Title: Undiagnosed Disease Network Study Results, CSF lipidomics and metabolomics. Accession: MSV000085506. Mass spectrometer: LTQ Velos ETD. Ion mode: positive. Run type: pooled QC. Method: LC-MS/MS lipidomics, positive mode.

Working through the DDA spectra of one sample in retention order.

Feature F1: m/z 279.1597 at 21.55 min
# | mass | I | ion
1 | 149.0240 | 10000 | C8H5O3+
2 | 279.1577 | 1395 | C16H23O4+ precursor
Call: C16H23O4+; most likely C16H22O4 as [M+H]+. No structure assigned. Class: Benzene and substituted derivatives.
Ranked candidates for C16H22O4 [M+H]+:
- Dibutyl phthalate, CCCCOC(=O)c1ccccc1C(=O)OCCCC: 30%
- Octyl hydrogen phthalate, CCCCCCCCOC(=O)c1ccccc1C(=O)O: 6%
- Diisobutyl phthalate, CC(C)COC(=O)c1ccccc1C(=O)OCC(C)C: 4%
- not listed: 60%

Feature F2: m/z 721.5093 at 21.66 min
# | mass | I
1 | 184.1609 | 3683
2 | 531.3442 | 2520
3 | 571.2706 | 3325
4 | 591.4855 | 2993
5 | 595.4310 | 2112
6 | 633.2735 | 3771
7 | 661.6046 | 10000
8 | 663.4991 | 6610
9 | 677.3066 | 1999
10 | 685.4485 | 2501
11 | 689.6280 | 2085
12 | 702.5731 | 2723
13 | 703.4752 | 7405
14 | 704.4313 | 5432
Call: Unassigned.

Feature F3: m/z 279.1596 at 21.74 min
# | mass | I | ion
1 | 149.0239 | 10000 | C8H5O3+
2 | 279.1567 | 1160 | 
Call: C16H23O4+; most likely C16H22O4 as [M+H]+. No structure assigned. Class: Benzene and substituted derivatives.
Ranked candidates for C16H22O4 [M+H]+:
- Dibutyl phthalate, CCCCOC(=O)c1ccccc1C(=O)OCCCC: 30%
- Diisobutyl phthalate, CC(C)COC(=O)c1ccccc1C(=O)OCC(C)C: 5%
- Octyl hydrogen phthalate, CCCCCCCCOC(=O)c1ccccc1C(=O)O: 4%
- not listed: 61%

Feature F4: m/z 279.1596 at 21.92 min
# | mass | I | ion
1 | 149.0240 | 10000 | C8H5O3+
2 | 279.1580 | 1132 | C16H23O4+ precursor
Call: C16H23O4+; most likely C16H22O4 as [M+H]+. No structure assigned. Class: Benzene and substituted derivatives.
Ranked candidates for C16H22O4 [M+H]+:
- Dibutyl phthalate, CCCCOC(=O)c1ccccc1C(=O)OCCCC: 30%
- Diisobutyl phthalate, CC(C)COC(=O)c1ccccc1C(=O)OCC(C)C: 7%
- Octyl hydrogen phthalate, CCCCCCCCOC(=O)c1ccccc1C(=O)O: 5%
- not listed: 58%

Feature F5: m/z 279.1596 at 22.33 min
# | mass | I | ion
1 | 149.0240 | 10000 | C8H5O3+
2 | 279.1581 | 1157 | C16H23O4+ precursor
Call: C16H23O4+; most likely C16H22O4 as [M+H]+. No structure assigned. Class: Benzene and substituted derivatives.
Ranked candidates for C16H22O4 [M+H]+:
- Dibutyl phthalate, CCCCOC(=O)c1ccccc1C(=O)OCCCC: 30%
- Diisobutyl phthalate, CC(C)COC(=O)c1ccccc1C(=O)OCC(C)C: 6%
- Octyl hydrogen phthalate, CCCCCCCCOC(=O)c1ccccc1C(=O)O: 5%
- not listed: 59%

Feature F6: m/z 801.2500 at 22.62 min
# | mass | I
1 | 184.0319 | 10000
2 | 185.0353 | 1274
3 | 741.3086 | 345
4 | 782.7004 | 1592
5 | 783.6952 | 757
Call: Unassigned.

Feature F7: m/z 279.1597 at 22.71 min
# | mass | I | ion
1 | 149.0240 | 10000 | C8H5O3+
2 | 219.1868 | 316 | 
3 | 279.1575 | 1263 | C16H23O4+ precursor
Call: C16H23O4+; most likely C16H22O4 as [M+H]+. No structure assigned. Class: Benzene and substituted derivatives.
Ranked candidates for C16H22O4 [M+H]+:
- Dibutyl phthalate, CCCCOC(=O)c1ccccc1C(=O)OCCCC: 30%
- Diisobutyl phthalate, CC(C)COC(=O)c1ccccc1C(=O)OCC(C)C: 7%
- Octyl hydrogen phthalate, CCCCCCCCOC(=O)c1ccccc1C(=O)O: 5%
- not listed: 58%

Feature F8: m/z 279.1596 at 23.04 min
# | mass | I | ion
1 | 149.0239 | 10000 | C8H5O3+
2 | 279.1562 | 1162 | 
Call: C16H23O4+; most likely C16H22O4 as [M+H]+. No structure assigned. Class: Benzene and substituted derivatives.
Ranked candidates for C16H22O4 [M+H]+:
- Dibutyl phthalate, CCCCOC(=O)c1ccccc1C(=O)OCCCC: 30%
- Diisobutyl phthalate, CC(C)COC(=O)c1ccccc1C(=O)OCC(C)C: 6%
- Octyl hydrogen phthalate, CCCCCCCCOC(=O)c1ccccc1C(=O)O: 5%
- not listed: 59%

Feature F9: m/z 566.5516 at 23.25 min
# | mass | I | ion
1 | 282.2809 | 10000 | C18H36NO+
2 | 283.2839 | 1956 | 
3 | 300.2914 | 3784 | C18H38NO2+
4 | 301.2948 | 735 | 
5 | 310.3120 | 7188 | C20H40NO+
6 | 311.3164 | 1472 | 
7 | 328.3230 | 2571 | C20H42NO2+
8 | 329.3261 | 577 | 
Call: C36H72NO3+; most likely C36H71NO3 as [M+H]+. No structure assigned. Class: Fatty Acyls.
Ranked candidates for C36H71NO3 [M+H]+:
- N-hexadecanoyl-N-(2-hydroxyethyl)octadecanamide, CCCCCCCCCCCCCCCCCC(=O)N(CCO)C(=O)CCCCCCCCCCCCCCC: 6%
- CCCCCCCCCCCCCCCCCC(=O)NCCOC(=O)CCCCCCCCCCCCCCC (in silico): 3%
- CCCCCCCCCCCCCCCCCC(=O)OCCNC(=O)CCCCCCCCCCCCCCC (in silico): 3%
- not listed: 88%

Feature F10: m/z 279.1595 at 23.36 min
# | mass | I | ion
1 | 149.0239 | 10000 | C8H5O3+
Call: C16H23O4+; most likely C16H22O4 as [M+H]+. No structure assigned. Class: Benzene and substituted derivatives.
Ranked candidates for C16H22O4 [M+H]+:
- Dibutyl phthalate, CCCCOC(=O)c1ccccc1C(=O)OCCCC: 30%
- Diisobutyl phthalate, CC(C)COC(=O)c1ccccc1C(=O)OCC(C)C: 5%
- Octyl hydrogen phthalate, CCCCCCCCOC(=O)c1ccccc1C(=O)O: 4%
- not listed: 61%

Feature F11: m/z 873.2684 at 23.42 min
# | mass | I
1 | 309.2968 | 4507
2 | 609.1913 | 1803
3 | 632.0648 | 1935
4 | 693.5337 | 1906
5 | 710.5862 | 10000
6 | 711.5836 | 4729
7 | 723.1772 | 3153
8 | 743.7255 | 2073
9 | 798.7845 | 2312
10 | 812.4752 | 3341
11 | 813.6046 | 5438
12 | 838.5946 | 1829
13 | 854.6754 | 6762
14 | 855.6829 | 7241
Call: Unknown.

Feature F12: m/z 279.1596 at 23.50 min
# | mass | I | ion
1 | 149.0240 | 10000 | C8H5O3+
2 | 219.1883 | 330 | 
3 | 279.1572 | 672 | C16H23O4+ precursor
Call: C16H23O4+; most likely C16H22O4 as [M+H]+. No structure assigned. Class: Benzene and substituted derivatives.
Ranked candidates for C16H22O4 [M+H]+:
- Dibutyl phthalate, CCCCOC(=O)c1ccccc1C(=O)OCCCC: 30%
- Octyl hydrogen phthalate, CCCCCCCCOC(=O)c1ccccc1C(=O)O: 5%
- Diisobutyl phthalate, CC(C)COC(=O)c1ccccc1C(=O)OCC(C)C: 5%
- not listed: 60%
